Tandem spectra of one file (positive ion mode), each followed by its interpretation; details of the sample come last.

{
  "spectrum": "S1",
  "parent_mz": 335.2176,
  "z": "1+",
  "peakList": {"70.0654": [10, "C4H8N+"], "84.0808": [95, "C5H10N+"], "86.0965": [31, "C5H12N+"], "154.1227": [34, "C9H16NO+"], "164.1069": [15, "C10H14NO+"], "173.1286": [16, "C8H17N2O2+"], "173.1649": [11, "C9H21N2O+"], "176.1072": [11, "C11H14NO+"], "251.1752": [100, "C14H23N2O2+ (loss of CH8O4)"], "252.1787": 18, "281.1857": [21, "C15H25N2O3+ (loss of 3 H2O)"], "299.1969": [11, "C15H27N2O4+ (loss of 2 H2O)"], "317.2066": [21, "C15H29N2O5+ (loss of H2O)"], "335.2177": [19, "C15H31N2O6+ (precursor)"]}
}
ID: Ion C15H31N2O6+, likely [M+H]+ of C15H30N2O6; structure open. It comes off at 28 s.
Ranked candidates for C15H30N2O6 [M+H]+: CCCC(=O)NCCCCCNCC(=O)C(O)C(O)C(O)CO (in silico) 0.11; none of these 0.89

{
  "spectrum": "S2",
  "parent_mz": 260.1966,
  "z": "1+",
  "peakList": {"72.0810": [15, "C4H10N+"], "84.0808": [100, "C5H10N+"], "85.0842": 6, "86.0965": [88, "C5H12N+"], "129.1024": [25, "C6H13N2O+"], "130.0501": [9, "C5H8NO3+"], "130.0865": [8, "C6H12NO2+"], "143.1181": [18, "C7H15N2O+"], "147.0766": [9, "C5H11N2O3+"], "147.1129": [14, "C6H15N2O2+"], "148.0606": 14, "171.1129": [5, "C8H15N2O2+ (loss of C4H11NO)"], "243.1702": [14, "C12H23N2O3+ (loss of NH3)"], "260.1967": [22, "C12H26N3O3+ (precursor)"]}
}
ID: Ion C12H26N3O3+, likely [M+H]+ of C12H25N3O3; structure open. Likely class: Carboxylic acids and derivatives. It comes off at 21 s.
Ranked candidates for C12H25N3O3 [M+H]+: isoleucyl-lysine, CCC(C)C(N)C(=O)NC(CCCCN)C(=O)O 0.17; leucyllysine, CC(C)CC(N)C(=O)NC(CCCCN)C(=O)O 0.10; H-Lys-Leu-OH, CC(C)CC(NC(=O)C(N)CCCCN)C(=O)O 0.04; Lysyl-Isoleucine, CCC(C)C(NC(=O)C(N)CCCCN)C(=O)O 0.04; none of these 0.65

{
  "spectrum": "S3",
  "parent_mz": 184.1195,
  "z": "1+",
  "peakList": {"71.0606": [14, "C3H7N2+"], "84.0444": [4, "C4H6NO+"], "86.0713": [4, "C3H8N3+ (loss of C4H6N2O)"], "113.0822": [25, "C4H9N4+ (loss of C3H5NO)"], "114.0663": [39, "C4H8N3O+ (loss of C3H6N2)"], "115.0695": 2, "126.0551": 2, "128.0707": 3, "130.0500": 2, "139.0616": [16, "C5H7N4O+ (loss of C2H7N)"], "140.0707": 1, "142.0500": 2, "167.0928": [2, "C7H11N4O+ (loss of NH3)"], "184.1194": [100, "C7H14N5O+ (precursor)"]}
}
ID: Ion C7H14N5O+, likely [M+H]+ of C7H13N5O; structure open. It comes off at 19 s.

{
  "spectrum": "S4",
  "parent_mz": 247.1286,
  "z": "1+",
  "peakList": {"72.0810": [51, "C4H10N+"], "84.0444": [23, "C4H6NO+"], "84.0809": [7, "C5H10N+"], "86.0965": [100, "C5H12N+"], "87.0998": 6, "102.0550": [8, "C4H8NO2+"], "118.0863": [29, "C5H12NO2+"], "148.0606": [9, "C5H10NO4+ (loss of C5H9NO)"], "183.1131": [59, "C9H15N2O2+ (loss of CH2O2 + H2O)"], "184.1164": 7, "185.1287": [6, "C9H17N2O2+ (loss of CH2O3)"], "200.1285": 9, "229.1181": [33, "C10H17N2O4+ (loss of H2O)"], "230.1214": 5}
}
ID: Ion C10H19N2O5+, likely [M+H]+ of C10H18N2O5; structure open. It comes off at 23 s.
Ranked candidates for C10H18N2O5 [M+H]+: H-glu-val-oh, CC(C)C(NC(=O)C(N)CCC(=O)O)C(=O)O 0.49; gamma-glutamylvaline, CC(C)C(NC(=O)CCC(N)C(=O)O)C(=O)O 0.09; none of these 0.42

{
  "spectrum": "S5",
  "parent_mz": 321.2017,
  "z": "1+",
  "peakList": {"70.0654": [10, "C4H8N+"], "84.0808": [54, "C5H10N+"], "86.0964": [25, "C5H12N+"], "132.1021": [14, "C6H14NO2+"], "140.1072": [35, "C8H14NO+"], "142.1228": [12, "C8H16NO+"], "159.1491": [9, "C8H19N2O+"], "164.1070": [9, "C10H14NO+"], "237.1596": [100, "C13H21N2O2+ (loss of CH8O4)"], "238.1631": 16, "267.1701": [19, "C14H23N2O3+ (loss of 3 H2O)"], "285.1807": [10, "C14H25N2O4+ (loss of 2 H2O)"], "303.1912": [20, "C14H27N2O5+ (loss of H2O)"], "321.2018": [17, "C14H29N2O6+ (precursor)"]}
}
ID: Ion C14H29N2O6+, likely [M+H]+ of C14H28N2O6; structure open. It comes off at 21 s.
Ranked candidates for C14H28N2O6 [M+H]+: CCC(=O)NCCCCCNCC(=O)C(O)C(O)C(O)CO (in silico) 0.20; none of these 0.80

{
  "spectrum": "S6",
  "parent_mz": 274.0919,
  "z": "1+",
  "peakList": {"84.0444": [23, "C4H6NO+"], "84.0808": [9, "C5H10N+"], "97.0284": [62, "C5H5O2+"], "109.0285": [15, "C6H5O2+"], "114.0551": [12, "C5H8NO2+"], "116.0706": [12, "C5H10NO2+"], "130.0501": [100, "C5H8NO3+"], "142.0500": [25, "C6H8NO3+"], "164.0705": [11, "C9H10NO2+"], "192.0657": [21, "C10H10NO3+ (loss of CH6O4)"], "226.0708": [13, "C10H12NO5+ (loss of CH4O2)"], "238.0708": [74, "C11H12NO5+ (loss of 2 H2O)"], "239.0743": 10, "256.0814": [25, "C11H14NO6+ (loss of H2O)"]}
}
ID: Composition C11H16NO7+; not identified further. Likely class: Carboxylic acids and derivatives. It comes off at 20 s.
Ranked candidates for C11H17NO8 [M+H-H2O]+: N-Fructosyl pyroglutamate, O=C(O)C1CCC(=O)N1CC1(O)OC(CO)C(O)C1O 0.12; O=C(O)C1CCC(=O)N1CC1(O)OCC(O)C(O)C1O 0.07; O=C(CN1C(=O)CCC1C(=O)O)C(O)C(O)C(O)CO 0.04; none of these 0.77

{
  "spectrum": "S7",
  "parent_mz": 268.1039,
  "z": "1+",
  "peakList": {"60.0448": [18, "C2H6NO+"], "70.0655": [8, "C4H8N+"], "84.0809": [13, "C5H10N+"], "86.0965": 10, "136.0760": [14, "C8H10NO+"], "137.0460": [21, "C5H5N4O+"], "152.0567": [100, "C5H6N5O+"], "153.0604": 7, "165.0547": 12, "182.0815": 27, "195.0767": [9, "C9H11N2O3+ (loss of CH3N3O)"], "209.0922": 7, "223.1077": 9, "252.1229": 7}
}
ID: Ion C10H14N5O4+, likely [M+H]+ of C10H13N5O4; structure open. Likely class: Purine nucleosides. It comes off at 26 s.
Ranked candidates for C10H13N5O4 [M+H]+: 2'-Deoxyguanosine, N=c1nc(O)c2ncn(C3CC(O)C(CO)O3)c2[nH]1 0.20; Nc1nc2nn(C3CC(O)C(CO)O3)cc2c(=O)[nH]1 0.06; O=c1[nH]c(NC2CC(O)C(CO)O2)nc2nc[nH]c12 0.05; none of these 0.69

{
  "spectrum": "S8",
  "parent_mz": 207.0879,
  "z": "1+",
  "peakList": {"71.0494": [27, "C4H7O+"], "87.0441": [6, "C4H7O2+"], "100.0755": 4, "101.0791": 4, "103.0390": 5, "120.0809": [5, "C8H10N+ (loss of CHN3O2)"], "137.0460": [100, "C5H5N4O+ (loss of C4H6O)"], "138.0493": 5, "162.0547": 3, "162.0913": 3, "171.0651": 4, "184.9696": 5, "207.0878": [91, "C9H11N4O2+ (precursor)"]}
}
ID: Ion C9H11N4O2+, likely [M+H]+ of C9H10N4O2; structure open. It comes off at 34 s.
Ranked candidates for C9H10N4O2 [M+H]+: CC(=O)CCn1cnc2c(=O)[nH]cnc21 (in silico) 0.13; CC(=O)CCn1cnc2nc[nH]c(=O)c21 (in silico) 0.07; 9-(oxolan-2-yl)-1H-purin-6-one, O=c1[nH]cnc2c1ncn2C1CCCO1 0.04; none of these 0.76

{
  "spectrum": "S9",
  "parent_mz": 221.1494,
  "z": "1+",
  "peakList": {"70.0654": [10, "C4H8N+"], "72.0810": [100, "C4H10N+"], "73.0844": 5, "84.0808": [5, "C5H10N+"], "90.9766": 4, "104.1070": 3, "144.1021": [5, "C7H14NO2+ (loss of C2H7NO2)"], "168.1019": [15, "C9H14NO2+ (loss of 2 H2O + NH3)"], "185.1286": [12, "C9H17N2O2+ (loss of 2 H2O)"], "186.1127": [26, "C9H16NO3+ (loss of H2O + NH3)"], "203.1392": [10, "C9H19N2O3+ (loss of H2O)"], "204.1232": [18, "C9H18NO4+ (loss of NH3)"], "221.1495": [28, "C9H21N2O4+ (precursor)"]}
}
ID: Ion C9H21N2O4+, likely [M+H]+ of C9H20N2O4; structure open. Likely class: Organooxygen compounds. It comes off at 14 s.
Ranked candidates for C9H20N2O4 [M+H]+: NCCCCNCC(=O)C(O)C(O)CO (in silico) 0.18; 2-(4-aminobutylamino)oxane-3,4,5-triol, NCCCCNC1OCC(O)C(O)C1O 0.07; none of these 0.75

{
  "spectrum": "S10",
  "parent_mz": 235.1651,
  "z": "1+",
  "peakList": {"72.0810": [20, "C4H10N+"], "81.0336": [12, "C5H5O+"], "84.0808": [100, "C5H10N+"], "86.0964": [85, "C5H12N+"], "103.1230": [14, "C5H15N2+"], "104.1070": [27, "C5H14NO+"], "164.1070": [31, "C10H14NO+ (loss of H9NO3)"], "181.1336": [9, "C10H17N2O+ (loss of 3 H2O)"], "182.1178": [30, "C10H16NO2+ (loss of 2 H2O + NH3)"], "199.1444": [26, "C10H19N2O2+ (loss of 2 H2O)"], "200.1284": [19, "C10H18NO3+ (loss of H2O + NH3)"], "217.1545": [15, "C10H21N2O3+ (loss of H2O)"], "218.1386": [8, "C10H20NO4+ (loss of NH3)"], "235.1650": [39, "C10H23N2O4+ (precursor)"]}
}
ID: Composition C10H23N2O4+; not identified further. Likely class: Organooxygen compounds. It comes off at 14 s.

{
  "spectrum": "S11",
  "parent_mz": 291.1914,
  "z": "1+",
  "peakList": {"81.0336": 4, "84.0808": [10, "C5H10N+"], "86.0964": [16, "C5H12N+"], "110.0714": 4, "128.1071": 4, "137.0600": [5, "C8H9O2+"], "142.1228": [11, "C8H16NO+"], "156.0768": 4, "159.1492": [6, "C8H19N2O+"], "164.1070": [26, "C10H14NO+"], "181.1336": 4, "237.1596": [100, "C13H21N2O2+ (loss of 3 H2O)"], "238.1631": 16, "291.1914": [10, "C13H27N2O5+ (precursor)"]}
}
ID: Best ion formula, uncertain: C13H27N2O5+. It comes off at 22 s.
Ranked candidates for C13H26N2O5 [M+H]+: CCC(=O)NCCCCCNCC(=O)C(O)C(O)CO (in silico) 0.13; none of these 0.87

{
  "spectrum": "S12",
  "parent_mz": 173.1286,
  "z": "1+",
  "peakList": {"72.0446": [4, "C3H6NO+"], "72.0810": [17, "C4H10N+"], "86.0964": [39, "C5H12N+ (loss of C3H5NO2)"], "100.0756": 3, "113.1074": [5, "C6H13N2+ (loss of C2H4O2)"], "114.0914": [100, "C6H12NO+ (loss of C2H5NO)"], "115.0947": 7, "131.1180": [50, "C6H15N2O+ (loss of C2H2O)"], "132.1213": 4, "156.1382": 16, "173.1285": [9, "C8H17N2O2+ (precursor)"]}
}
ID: Composition C8H17N2O2+; not identified further. Likely class: Carboxylic acids and derivatives. May be an in-source fragment. It comes off at 29 s.

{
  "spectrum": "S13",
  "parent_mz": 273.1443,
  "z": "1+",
  "peakList": {"70.0654": [83, "C4H8N+"], "72.0810": [50, "C4H10N+"], "84.0808": [96, "C5H10N+"], "86.0965": [100, "C5H12N+"], "112.0758": [45, "C6H10NO+"], "113.0823": 35, "128.1071": [50, "C7H14NO+"], "130.0502": [31, "C5H8NO3+"], "130.0865": [35, "C6H12NO2+"], "140.1072": [28, "C8H14NO+"], "145.1337": [72, "C7H17N2O+"], "159.0276": 35, "255.1339": [46, "C12H19N2O4+ (loss of H2O)"], "273.1443": [98, "C12H21N2O5+ (precursor)"]}
}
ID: Ion C12H21N2O5+, likely [M+H]+ of C12H20N2O5; structure open. Likely class: Carboxylic acids and derivatives. It comes off at 26 s.

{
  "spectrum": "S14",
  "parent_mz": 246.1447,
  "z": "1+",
  "peakList": {"69.0701": [22, "C5H9+"], "86.0964": [58, "C5H12N+"], "87.0553": [49, "C3H7N2O+"], "98.0236": [19, "C4H4NO2+"], "104.0528": 20, "116.0707": [38, "C5H10NO2+"], "132.1021": [25, "C6H14NO2+"], "141.1024": [65, "C7H13N2O+"], "166.0863": [90, "C9H12NO2+ (loss of CH8N2O2)"], "187.1079": [55, "C8H15N2O3+ (loss of C2H5NO)"], "200.1285": 21, "200.1395": [27, "C9H18N3O2+ (loss of CH2O2)"], "212.0918": 100, "229.1181": [42, "C10H17N2O4+ (loss of NH3)"]}
}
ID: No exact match. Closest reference: aspartylleucine, CC(C)CC(NC(=O)C(N)CC(=O)O)C(=O)O ([M+H]+ 247.1288), shifted by -0.9840 (+HN -O). Ion C10H20N3O4+, neutral C10H19N3O4. Suggests O replaced by NH (such as acid to amide). The scaffold is a hypothesis. It comes off at 33 s.

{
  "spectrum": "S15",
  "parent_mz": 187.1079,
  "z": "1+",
  "peakList": {"70.0654": [21, "C4H8N+"], "72.0810": [20, "C4H10N+"], "84.0444": [13, "C4H6NO+"], "84.0808": [12, "C5H10N+"], "100.0756": [8, "C5H10NO+ (loss of C3H5NO2)"], "115.0503": [17, "C4H7N2O2+ (loss of C4H8O)"], "116.0707": [100, "C5H10NO2+ (loss of C3H5NO)"], "117.0739": 6, "126.0915": [6, "C7H12NO+ (loss of CH3NO2)"], "128.0707": [14, "C6H10NO2+ (loss of C2H5NO)"], "130.0501": [7, "C5H8NO3+ (loss of C3H7N)"], "130.0865": [9, "C6H12NO2+ (loss of C2H3NO)"], "142.0500": [6, "C6H8NO3+ (loss of C2H7N)"], "187.1080": [10, "C8H15N2O3+ (precursor)"]}
}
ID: Ion C8H15N2O3+, likely [M+H]+ of C8H14N2O3; structure open. Likely class: Carboxylic acids and derivatives. It comes off at 18 s.
Ranked candidates for C8H14N2O3 [M+H]+: Alanyl-proline, CC(N)C(=O)N1CCCC1C(=O)O 0.47; 1-[2-(methylamino)acetyl]pyrrolidine-2-carboxylic acid, CNCC(=O)N1CCCC1C(=O)O 0.04; none of these 0.49

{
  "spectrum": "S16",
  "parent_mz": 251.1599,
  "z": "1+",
  "peakList": {"70.0654": [7, "C4H8N+"], "72.0810": [100, "C4H10N+"], "73.0843": 4, "84.0808": [9, "C5H10N+"], "89.1073": [5, "C4H13N2+"], "198.1128": [30, "C10H16NO3+ (loss of 2 H2O + NH3)"], "199.1162": 4, "215.1389": [20, "C10H19N2O3+ (loss of 2 H2O)"], "216.1230": [33, "C10H18NO4+ (loss of H2O + NH3)"], "217.1263": 4, "233.1494": [14, "C10H21N2O4+ (loss of H2O)"], "234.1336": [7, "C10H20NO5+ (loss of NH3)"], "251.1600": [50, "C10H23N2O5+ (precursor)"]}
}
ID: Ion C10H23N2O5+, likely [M+H]+ of C10H22N2O5; structure open. It comes off at 13 s.
Ranked candidates for C10H22N2O5 [M+H]+: NCCCCNCC(=O)C(O)C(O)C(O)CO (in silico) 0.05; NCCCCNC1C(O)OC(CO)C(O)C1O (in silico) 0.04; NCCCCNCC1(O)OC(CO)C(O)C1O (in silico) 0.04; NCCCCNC(C=O)C(O)C(O)C(O)CO (in silico) 0.03; none of these 0.84

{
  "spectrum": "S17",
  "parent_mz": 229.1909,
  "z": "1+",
  "peakList": {"70.0654": [4, "C4H8N+"], "72.0810": [4, "C4H10N+"], "84.0808": [16, "C5H10N+"], "86.0964": [11, "C5H12N+"], "98.0964": [45, "C6H12N+"], "99.0996": 3, "113.0822": 10, "114.0663": 10, "130.1089": 8, "142.1228": [5, "C8H16NO+ (loss of C4H9NO)"], "171.1491": [100, "C9H19N2O+ (loss of C3H6O)"], "172.1524": 10, "229.1908": [25, "C12H25N2O2+ (precursor)"]}
}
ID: Ion C12H25N2O2+, likely [M+H]+ of C12H24N2O2; structure open. It comes off at 29 s.

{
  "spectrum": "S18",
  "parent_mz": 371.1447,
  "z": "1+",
  "peakList": {"70.0654": [20, "C4H8N+"], "84.0444": [10, "C4H6NO+"], "84.0808": [8, "C5H10N+"], "86.0964": [8, "C5H12N+"], "97.0284": [21, "C5H5O2+"], "116.0707": [57, "C5H10NO2+"], "128.0707": [17, "C6H10NO2+"], "192.0656": [42, "C10H10NO3+"], "209.0921": [10, "C10H13N2O3+"], "220.0605": [7, "C11H10NO4+"], "227.1025": [100, "C10H15N2O4+"], "228.1057": 12, "335.1235": [15, "C16H19N2O6+ (loss of 2 H2O)"], "353.1337": [11, "C16H21N2O7+ (loss of H2O)"]}
}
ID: Composition C16H23N2O8+; not identified further. Likely class: Carboxylic acids and derivatives. It comes off at 31 s.

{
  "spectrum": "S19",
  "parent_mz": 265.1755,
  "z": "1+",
  "peakList": {"84.0808": [100, "C5H10N+"], "86.0964": [83, "C5H12N+"], "103.1229": [23, "C5H15N2+"], "122.0713": 16, "164.1069": [16, "C10H14NO+"], "181.1335": [29, "C10H17N2O+ (loss of CH8O4)"], "212.1281": [43, "C11H18NO3+ (loss of 2 H2O + NH3)"], "218.9834": 11, "229.1544": [34, "C11H21N2O3+ (loss of 2 H2O)"], "230.1021": 8, "230.1385": [14, "C11H20NO4+ (loss of H2O + NH3)"], "247.1649": [28, "C11H23N2O4+ (loss of H2O)"], "248.1126": 32, "265.1755": [60, "C11H25N2O5+ (precursor)"]}
}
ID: Ion C11H25N2O5+, likely [M+H]+ of C11H24N2O5; structure open. Likely class: Organooxygen compounds. It comes off at 15 s.
Ranked candidates for C11H24N2O5 [M+H]+: NCCCCCNCC(=O)C(O)C(O)C(O)CO (in silico) 0.13; NCCCCCNC(C=O)C(O)C(O)C(O)CO (in silico) 0.03; none of these 0.84

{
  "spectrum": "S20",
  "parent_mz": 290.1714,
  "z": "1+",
  "peakList": {"60.0448": [13, "C2H6NO+"], "70.0654": [11, "C4H8N+"], "72.0810": [14, "C4H10N+"], "84.0808": [20, "C5H10N+"], "86.0965": [100, "C5H12N+"], "87.0553": [14, "C3H7N2O+"], "120.0657": [13, "C4H10NO3+"], "143.1181": [64, "C7H15N2O+"], "171.1127": [11, "C8H15N2O2+"], "173.1286": [91, "C8H17N2O2+"], "174.1320": 11, "187.1445": [8, "C9H19N2O2+"], "201.1239": [18, "C9H17N2O3+ (loss of C3H7NO2)"], "268.8903": 15}
}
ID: Ion C12H24N3O5+, likely [M+H]+ of C12H23N3O5; structure open. It comes off at 34 s.
Ranked candidates for C12H23N3O5 [M+H]+: Leu-Ser-Ala, CC(C)CC(N)C(=O)NC(CO)C(=O)NC(C)C(=O)O 0.16; Ile-Ser-Ala, CCC(C)C(N)C(=O)NC(CO)C(=O)NC(C)C(=O)O 0.05; none of these 0.79

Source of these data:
Organism: Homo sapiens
MS platform: Q Exactive
Preparation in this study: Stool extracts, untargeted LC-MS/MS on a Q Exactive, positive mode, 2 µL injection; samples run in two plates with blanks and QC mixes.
Material: stool
Clinical group: schizophrenia
Method: positive mode, Q Exactive
Data set: Schizophrenia and aging study
